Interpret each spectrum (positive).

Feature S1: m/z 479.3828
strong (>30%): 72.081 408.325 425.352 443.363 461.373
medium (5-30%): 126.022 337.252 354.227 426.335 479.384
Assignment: Level 3: C28H50N2O4 | [M+H]+ | Putrescine-CA or isomer | CC(CCC(=O)NCCCCN)C1CCC2C3C(O)CC4CC(O)CCC4(C)C3CC(O)C12C. Elutes at 212 s.
Peak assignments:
  479.384 precursor
  461.373 C28H49N2O3+
  443.363 C28H47N2O2+
  426.335 C28H44NO2+
  425.352 C28H45N2O+
  408.325 C28H42NO+
  72.081 C4H10N+

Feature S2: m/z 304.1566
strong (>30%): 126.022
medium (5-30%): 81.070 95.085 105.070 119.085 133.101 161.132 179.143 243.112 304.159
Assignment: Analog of FA 11:1 amide of taurine; mass difference +12.0000, +C. (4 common, 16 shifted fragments) Likely C14H25NO4S, observed as [M+H]+. The link is tentative. Elutes at 198 s.
Peak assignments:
  304.159 precursor
  179.143 C12H19O+
  161.132 C12H17+
  133.101 C10H13+
  126.022 C2H8NO3S+
  119.085 C9H11+
  105.070 C8H9+
  95.085 C7H11+
  81.070 C6H9+

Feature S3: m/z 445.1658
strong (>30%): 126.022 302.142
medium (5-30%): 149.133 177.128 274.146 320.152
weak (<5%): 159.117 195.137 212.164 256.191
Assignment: Ion C16H33N2O8S2+, likely [M+H]+ of C16H32N2O8S2; structure open. Estimated probability 0.92. Elutes at 182 s.
Possible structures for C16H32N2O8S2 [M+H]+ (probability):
  O=C(CCCCCCCCCCC(=O)NCCS(=O)(=O)O)NCCS(=O)(=O)O (in silico): 20%
  not listed: 80%
Peak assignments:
  320.152 C14H26NO5S+
  302.142 C14H24NO4S+
  177.128 C12H17O+
  149.133 C11H17+
  126.022 C2H8NO3S+

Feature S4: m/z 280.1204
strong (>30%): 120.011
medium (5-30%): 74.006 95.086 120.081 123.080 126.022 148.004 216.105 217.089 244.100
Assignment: Ion C11H22NO5S+, likely [M+H]+ of C11H21NO5S; structure open. Estimated probability 0.98. Elutes at 190 s.
Possible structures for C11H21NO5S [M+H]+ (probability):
  CCCCCC(O)C(SCC(N)C(=O)O)C(=O)O (in silico): 15%
  not listed: 85%
Peak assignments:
  244.100 C11H18NO3S+
  217.089 C10H17O3S+
  216.105 C10H18NO2S+
  126.022 C2H8NO3S+
  123.080 C8H11O+
  120.081 C8H10N+
  120.011 C3H6NO2S+
  95.086 C7H11+
  74.006 C2H4NS+

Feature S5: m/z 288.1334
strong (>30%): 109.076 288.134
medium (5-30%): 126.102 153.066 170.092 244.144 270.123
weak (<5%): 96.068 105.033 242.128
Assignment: The ion is C15H18N3O3+. Estimated probability 1.00. Elutes at 156 s.
Peak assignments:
  288.134 precursor
  270.123 C15H16N3O2+
  244.144 C14H18N3O+
  242.128 C14H16N3O+
  170.092 C7H12N3O2+
  153.066 C7H9N2O2+
  126.102 C6H12N3+
  109.076 C6H9N2+
  105.033 C7H5O+

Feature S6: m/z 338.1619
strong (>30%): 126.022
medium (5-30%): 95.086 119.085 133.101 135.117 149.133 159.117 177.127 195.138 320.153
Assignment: Ion C14H28NO6S+, likely [M+H]+ of C14H27NO6S; structure open. Estimated probability 0.72. Elutes at 196 s.
Peak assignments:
  320.153 C14H26NO5S+
  195.138 C12H19O2+
  177.127 C12H17O+
  159.117 C12H15+
  149.133 C11H17+
  135.117 C10H15+
  133.101 C10H13+
  126.022 C2H8NO3S+
  119.085 C9H11+
  95.086 C7H11+

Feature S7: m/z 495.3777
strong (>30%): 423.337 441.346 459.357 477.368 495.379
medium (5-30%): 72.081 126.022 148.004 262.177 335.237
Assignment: Ion C28H51N2O5+, likely [M+H]+ of C28H50N2O5; structure open. Likely class: Steroids and steroid derivatives. Estimated probability 0.94. Elutes at 212 s.
Possible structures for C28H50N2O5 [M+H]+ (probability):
  CC(CCC(=O)NCCCCN)C1CCC2C3C(O)C(O)C4CC(O)CCC4(C)C3CC(O)C12C (in silico): 7%
  CC(CCC(=O)NCCCCN)C1CCC2C3C(O)CC4CC(O)CC(O)C4(C)C3CC(O)C12C (in silico): 5%
  CC(CCC(=O)NCCCCN)C1CCC2C3C(O)CC4CC(O)C(O)CC4(C)C3CC(O)C12C (in silico): 3%
  not listed: 85%
Peak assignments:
  495.379 precursor
  477.368 C28H49N2O4+
  459.357 C28H47N2O3+
  441.346 C28H45N2O2+
  423.337 C28H43N2O+
  72.081 C4H10N+

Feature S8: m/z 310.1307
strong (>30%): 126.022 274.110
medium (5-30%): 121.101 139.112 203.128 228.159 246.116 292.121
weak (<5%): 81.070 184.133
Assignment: Ion C12H24NO6S+, likely [M+H]+ of C12H23NO6S; structure open. Likely class: Fatty Acyls. Estimated probability 0.99. Elutes at 199 s.
Possible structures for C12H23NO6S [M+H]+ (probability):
  O=C(O)CCCCCCCCC(=O)NCCS(=O)(=O)O (in silico): 22%
  not listed: 78%
Peak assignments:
  292.121 C12H22NO5S+
  274.110 C12H20NO4S+
  246.116 C11H20NO3S+
  228.159 C12H22NO3+
  203.128 C10H19O4+
  184.133 C10H18NO2+
  139.112 C9H15O+
  126.022 C2H8NO3S+
  121.101 C9H13+
  81.070 C6H9+

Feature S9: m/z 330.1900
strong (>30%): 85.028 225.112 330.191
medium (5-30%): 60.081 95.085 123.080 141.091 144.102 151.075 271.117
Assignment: CAR 9:2;O2, C16H27NO6, [M+H]+; acylcarnitine by its class-specific fragments. Elutes at 186 s.
Peak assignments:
  330.191 precursor
  271.117 C13H19O6+
  225.112 C12H17O4+
  151.075 C9H11O2+
  144.102 C7H14NO2+
  141.091 C8H13O2+
  123.080 C8H11O+
  95.085 C7H11+
  85.028 C4H5O2+
  60.081 C3H10N+

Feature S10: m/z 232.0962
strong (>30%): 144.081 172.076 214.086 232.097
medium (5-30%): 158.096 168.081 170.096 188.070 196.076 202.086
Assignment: The ion is C13H14NO3+. Estimated probability 0.99. Elutes at 162 s.
Peak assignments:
  232.097 precursor
  214.086 C13H12NO2+
  202.086 C12H12NO2+
  196.076 C13H10NO+
  188.070 C11H10NO2+
  172.076 C11H10NO+
  170.096 C12H12N+
  168.081 C12H10N+
  158.096 C11H12N+
  144.081 C10H10N+

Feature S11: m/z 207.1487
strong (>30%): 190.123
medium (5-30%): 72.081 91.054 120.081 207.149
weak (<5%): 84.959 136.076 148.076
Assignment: Ion C12H19N2O+, likely [M+H]+ of C12H18N2O; structure open. Likely class: Benzene and substituted derivatives. Estimated probability 1.00. Elutes at 166 s.
Possible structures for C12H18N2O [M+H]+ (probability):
  N-(4-aminobutyl)-2-phenylacetamide, NCCCCNC(=O)Cc1ccccc1 (in silico): 22%
  not listed: 78%
Peak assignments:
  207.149 precursor
  190.123 C12H16NO+
  120.081 C8H10N+
  91.054 C7H7+
  72.081 C4H10N+

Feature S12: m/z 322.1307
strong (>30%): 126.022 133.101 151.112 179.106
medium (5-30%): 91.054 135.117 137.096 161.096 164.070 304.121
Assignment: Ion C13H24NO6S+, likely [M+H]+ of C13H23NO6S; structure open. Estimated probability 0.78. Elutes at 202 s.
Peak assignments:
  304.121 C13H22NO5S+
  179.106 C11H15O2+
  164.070 C9H10NO2+
  161.096 C11H13O+
  151.112 C10H15O+
  137.096 C9H13O+
  135.117 C10H15+
  133.101 C10H13+
  126.022 C2H8NO3S+
  91.054 C7H7+

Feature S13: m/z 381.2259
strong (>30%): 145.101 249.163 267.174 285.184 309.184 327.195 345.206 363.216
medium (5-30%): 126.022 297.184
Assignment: Ion C21H33O6+, likely [M+H]+ of C21H32O6; structure open. Estimated probability 0.92. Elutes at 184 s.
Possible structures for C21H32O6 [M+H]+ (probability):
  4,5-dihydro-6beta-hydroxy-20beta-dihydro-prednisolone, CC12C=CC(=O)CC1C(O)CC1C2C(O)CC2(C)C1CCC2(O)C(O)CO: 7%
  Marsdenin, CC(=O)C1CCC2(O)C3(O)CC=C4CC(O)CCC4(C)C3C(O)C(O)C12C: 6%
  not listed: 87%
Peak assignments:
  363.216 C21H31O5+
  345.206 C21H29O4+
  327.195 C21H27O3+
  309.184 C21H25O2+
  297.184 C20H25O2+
  285.184 C19H25O2+
  267.174 C19H23O+
  249.163 C19H21+
  145.101 C11H13+

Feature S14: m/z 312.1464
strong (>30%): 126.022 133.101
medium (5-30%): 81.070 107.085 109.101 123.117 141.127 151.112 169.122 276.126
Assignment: Ion C12H26NO6S+, likely [M+H]+ of C12H25NO6S; structure open. Estimated probability 0.97. Elutes at 194 s.
Peak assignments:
  276.126 C12H22NO4S+
  169.122 C10H17O2+
  151.112 C10H15O+
  141.127 C9H17O+
  133.101 C10H13+
  126.022 C2H8NO3S+
  123.117 C9H15+
  109.101 C8H13+
  107.085 C8H11+
  81.070 C6H9+

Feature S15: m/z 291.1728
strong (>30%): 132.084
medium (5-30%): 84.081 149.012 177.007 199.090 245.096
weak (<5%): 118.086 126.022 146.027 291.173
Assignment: Ion C13H27N2O3S+, likely [M+H]+ of C13H26N2O3S; structure open. Likely class: Carboxylic acids and derivatives. Estimated probability 0.91. Elutes at 185 s.
Peak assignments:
  291.173 precursor
  146.027 C5H8NO2S+
  132.084 C6H14NS+
  126.022 C2H8NO3S+
  118.086 C5H12NO2+
  84.081 C5H10N+

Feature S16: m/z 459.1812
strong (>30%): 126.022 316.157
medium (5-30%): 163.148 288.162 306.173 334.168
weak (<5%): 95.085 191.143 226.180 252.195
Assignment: Ion C17H35N2O8S2+, likely [M+H]+ of C17H34N2O8S2; structure open. Estimated probability 0.93. Elutes at 195 s.
Possible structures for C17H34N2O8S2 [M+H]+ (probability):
  O=C(CCCCCCCCCCCC(=O)NCCS(=O)(=O)O)NCCS(=O)(=O)O (in silico): 20%
  not listed: 80%
Peak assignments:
  334.168 C15H28NO5S+
  316.157 C15H26NO4S+
  306.173 C14H28NO4S+
  288.162 C14H26NO3S+
  163.148 C12H19+
  126.022 C2H8NO3S+

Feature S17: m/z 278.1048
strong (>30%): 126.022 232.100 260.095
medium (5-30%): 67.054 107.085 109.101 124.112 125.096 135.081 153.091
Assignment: The ion is C11H20NO5S+. Estimated probability 0.99. Elutes at 179 s.
Peak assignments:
  260.095 C11H18NO4S+
  232.100 C10H18NO3S+
  153.091 C9H13O2+
  135.081 C9H11O+
  126.022 C2H8NO3S+
  125.096 C8H13O+
  124.112 C8H14N+
  109.101 C8H13+
  107.085 C8H11+
  67.054 C5H7+

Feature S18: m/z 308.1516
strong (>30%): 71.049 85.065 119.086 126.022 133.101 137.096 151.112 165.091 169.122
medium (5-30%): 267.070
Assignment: Best ion formula, uncertain: C13H26NO5S+. Estimated probability 0.56. Elutes at 183 s.
Peak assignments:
  169.122 C10H17O2+
  165.091 C10H13O2+
  151.112 C10H15O+
  137.096 C9H13O+
  133.101 C10H13+
  126.022 C2H8NO3S+
  119.086 C9H11+
  85.065 C5H9O+
  71.049 C4H7O+

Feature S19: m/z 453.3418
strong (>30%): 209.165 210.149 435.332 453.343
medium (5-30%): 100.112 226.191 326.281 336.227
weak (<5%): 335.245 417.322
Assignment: The ion is C24H45N4O4+. Likely class: Lactams. Estimated probability 1.00. Elutes at 208 s.
Peak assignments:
  453.343 precursor
  435.332 C24H43N4O3+
  417.322 C24H41N4O2+
  336.227 C18H30N3O3+
  335.245 C18H31N4O2+
  326.281 C18H36N3O2+
  226.191 C12H24N3O+
  210.149 C12H20NO2+
  209.165 C12H21N2O+
  100.112 C6H14N+

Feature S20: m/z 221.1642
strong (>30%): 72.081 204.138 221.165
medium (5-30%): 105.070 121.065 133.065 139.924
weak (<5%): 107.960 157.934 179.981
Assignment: Ion C13H21N2O+, likely [M+H]+ of C13H20N2O; structure open. Estimated probability 0.98. Elutes at 184 s.
Peak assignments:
  221.165 precursor
  204.138 C13H18NO+
  133.065 C9H9O+
  121.065 C8H9O+
  105.070 C8H9+
  72.081 C4H10N+

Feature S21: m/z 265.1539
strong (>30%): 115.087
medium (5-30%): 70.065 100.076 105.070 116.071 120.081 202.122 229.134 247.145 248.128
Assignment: The ion is C14H21N2O3+. Estimated probability 0.99. Elutes at 175 s.
Peak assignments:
  248.128 C14H18NO3+
  247.145 C14H19N2O2+
  229.134 C14H17N2O+
  202.122 C13H16NO+
  120.081 C8H10N+
  116.071 C5H10NO2+
  115.087 C5H11N2O+
  105.070 C8H9+
  100.076 C5H10NO+
  70.065 C4H8N+

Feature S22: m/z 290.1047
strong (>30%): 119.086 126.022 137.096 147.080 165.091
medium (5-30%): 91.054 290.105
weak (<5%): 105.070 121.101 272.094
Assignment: The ion is C12H20NO5S+. Estimated probability 0.92. Elutes at 191 s.
Peak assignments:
  290.105 precursor
  165.091 C10H13O2+
  147.080 C10H11O+
  137.096 C9H13O+
  126.022 C2H8NO3S+
  119.086 C9H11+
  91.054 C7H7+

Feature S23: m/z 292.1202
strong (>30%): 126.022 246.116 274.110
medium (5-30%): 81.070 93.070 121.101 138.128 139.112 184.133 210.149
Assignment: The ion is C12H22NO5S+. Estimated probability 0.98. Elutes at 199 s.
Peak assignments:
  274.110 C12H20NO4S+
  246.116 C11H20NO3S+
  210.149 C12H20NO2+
  184.133 C10H18NO2+
  139.112 C9H15O+
  138.128 C9H16N+
  126.022 C2H8NO3S+
  121.101 C9H13+
  93.070 C7H9+
  81.070 C6H9+

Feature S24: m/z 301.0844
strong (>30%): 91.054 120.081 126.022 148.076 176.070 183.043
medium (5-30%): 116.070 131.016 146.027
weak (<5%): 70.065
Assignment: Ion C12H17N2O5S+, likely [M+H]+ of C12H16N2O5S; structure open. Estimated probability 1.00. Elutes at 168 s.
Possible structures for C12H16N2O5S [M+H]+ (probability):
  O=C(CNC(=O)Cc1ccccc1)NCCS(=O)(=O)O (in silico): 21%
  not listed: 79%
Peak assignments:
  183.043 C4H11N2O4S+
  176.070 C10H10NO2+
  148.076 C9H10NO+
  146.027 C5H8NO2S+
  131.016 C5H7O2S+
  126.022 C2H8NO3S+
  120.081 C8H10N+
  116.070 C5H10NO2+
  91.054 C7H7+

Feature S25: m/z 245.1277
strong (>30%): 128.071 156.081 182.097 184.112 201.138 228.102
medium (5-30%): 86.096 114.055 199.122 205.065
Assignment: The ion is C14H17N2O2+. Estimated probability 0.99. Elutes at 183 s.
Peak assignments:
  228.102 C14H14NO2+
  201.138 C13H17N2+
  199.122 C13H15N2+
  184.112 C13H14N+
  182.097 C13H12N+
  156.081 C11H10N+
  128.071 C6H10NO2+
  114.055 C5H8NO2+
  86.096 C5H12N+

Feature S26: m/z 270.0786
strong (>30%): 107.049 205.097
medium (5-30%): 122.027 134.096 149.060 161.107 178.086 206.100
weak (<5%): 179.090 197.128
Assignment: Ion C12H16NO4S+, likely [M+H]+ of C12H15NO4S; structure open. Estimated probability 0.92. Elutes at 169 s.
Possible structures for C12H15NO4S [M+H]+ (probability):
  NC(CSC(CC(=O)O)c1ccccc1)C(=O)O (in silico): 21%
  not listed: 79%
Peak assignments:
  178.086 C10H12NO2+
  149.060 C9H9O2+
  134.096 C9H12N+
  122.027 C3H8NO2S+
  107.049 C7H7O+

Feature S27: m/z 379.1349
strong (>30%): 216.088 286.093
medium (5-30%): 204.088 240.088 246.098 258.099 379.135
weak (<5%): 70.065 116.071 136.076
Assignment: Ion C15H19N6O6+, likely [M+H]+ of C15H18N6O6; structure open. Estimated probability 0.91. Elutes at 159 s.
Possible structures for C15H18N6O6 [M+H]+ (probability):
  COC(=O)NC(C(=O)O)C(O)Cc1c(C)nc2n(C)c3nc[nH]c3c(=O)n12 (in silico): 22%
  not listed: 78%
Peak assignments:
  379.135 precursor
  286.093 C13H12N5O3+
  258.099 C12H12N5O2+
  240.088 C12H10N5O+
  216.088 C10H10N5O+
  204.088 C9H10N5O+
  136.076 C8H10NO+
  116.071 C5H10NO2+
  70.065 C4H8N+

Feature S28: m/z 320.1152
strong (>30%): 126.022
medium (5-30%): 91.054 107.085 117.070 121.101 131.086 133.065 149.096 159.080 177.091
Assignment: The ion is C13H22NO6S+. Estimated probability 0.96. Elutes at 201 s.
Peak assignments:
  177.091 C11H13O2+
  159.080 C11H11O+
  149.096 C10H13O+
  133.065 C9H9O+
  131.086 C10H11+
  126.022 C2H8NO3S+
  121.101 C9H13+
  117.070 C9H9+
  107.085 C8H11+
  91.054 C7H7+

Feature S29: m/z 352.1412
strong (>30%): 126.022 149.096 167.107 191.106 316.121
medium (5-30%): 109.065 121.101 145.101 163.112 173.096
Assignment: Ion C14H26NO7S+, likely [M+H]+ of C14H25NO7S; structure open. Estimated probability 0.73. Elutes at 194 s.
Peak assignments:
  316.121 C14H22NO5S+
  191.106 C12H15O2+
  173.096 C12H13O+
  167.107 C10H15O2+
  163.112 C11H15O+
  149.096 C10H13O+
  145.101 C11H13+
  126.022 C2H8NO3S+
  121.101 C9H13+
  109.065 C7H9O+

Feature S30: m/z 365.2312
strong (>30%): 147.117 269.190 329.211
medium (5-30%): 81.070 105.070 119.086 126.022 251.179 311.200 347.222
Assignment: The ion is C21H33O5+. Estimated probability 1.00. Elutes at 193 s.
Peak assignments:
  347.222 C21H31O4+
  329.211 C21H29O3+
  311.200 C21H27O2+
  269.190 C19H25O+
  251.179 C19H23+
  147.117 C11H15+
  119.086 C9H11+
  105.070 C8H9+
  81.070 C6H9+

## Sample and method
Organism or sample type: Panthera leo
Instrument: Q Exactive
Material: feces
Method: LC-MS/MS, Q Exactive, DDA
Extract: 50% methanol
Study: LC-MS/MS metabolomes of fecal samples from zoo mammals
